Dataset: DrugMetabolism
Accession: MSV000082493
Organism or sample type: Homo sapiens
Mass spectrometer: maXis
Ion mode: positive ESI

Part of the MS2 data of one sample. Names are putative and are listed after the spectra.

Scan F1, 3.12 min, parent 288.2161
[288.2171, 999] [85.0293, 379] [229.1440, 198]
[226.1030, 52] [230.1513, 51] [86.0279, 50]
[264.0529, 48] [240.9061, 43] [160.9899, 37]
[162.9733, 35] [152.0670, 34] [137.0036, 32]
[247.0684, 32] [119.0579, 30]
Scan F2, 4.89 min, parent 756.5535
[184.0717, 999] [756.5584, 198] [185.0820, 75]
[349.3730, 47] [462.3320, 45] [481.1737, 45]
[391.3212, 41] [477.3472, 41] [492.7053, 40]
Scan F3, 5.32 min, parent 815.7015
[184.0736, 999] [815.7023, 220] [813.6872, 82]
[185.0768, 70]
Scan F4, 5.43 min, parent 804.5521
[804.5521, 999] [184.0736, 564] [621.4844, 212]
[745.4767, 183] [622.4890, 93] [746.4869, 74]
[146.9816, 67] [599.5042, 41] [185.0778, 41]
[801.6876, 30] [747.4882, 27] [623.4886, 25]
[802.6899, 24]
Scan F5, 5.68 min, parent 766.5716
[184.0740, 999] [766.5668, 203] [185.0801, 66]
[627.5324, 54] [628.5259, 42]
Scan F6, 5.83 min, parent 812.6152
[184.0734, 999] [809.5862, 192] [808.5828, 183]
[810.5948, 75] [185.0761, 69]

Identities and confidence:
F1 (288.2161): Ion formula C15H30NO4+; adduct and structure open. Class: Fatty Acyls.
Peaks:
- 85.0293 C4H5O2+
- 229.1440 C12H21O4+ loss of C3H9N
- 288.2171 C15H30NO4+ (precursor)
F2 (756.5535): [M+H]+ of PC 34:3, C42H78NO8P (rule-based lipid annotation).
Peaks:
- 184.0717 C5H15NO4P+
- 391.3212 C25H43O3+
- 462.3320 C24H49NO5P+
- 477.3472 C29H50O3P+
- 756.5584 C42H79NO8P+ (precursor)
F3 (815.7015): SM 42:1;O2, C47H95N2O6P, [M+H]+; sphingomyelin by its class-specific fragments.
F4 (804.5521): Ion formula C44H80NNaO8P+; adduct and structure open. Class: Glycerophospholipids. Estimated probability 0.98.
Peaks:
- 146.9816 C2H5NaO4P+
- 745.4767 C41H71NaO8P+ loss of C3H9N
- 804.5521 C44H80NNaO8P+ (precursor)
F5 (766.5716): [M+H]+ of PC O-36:5, C44H80NO7P (rule-based lipid annotation).
Peaks:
- 627.5324 C41H71O4+
- 628.5259 C40H70NO4+
- 766.5668 C44H81NO7P+ (precursor)
F6 (812.6152): [M+H]+ of PC 38:3, C46H86NO8P (rule-based lipid annotation).
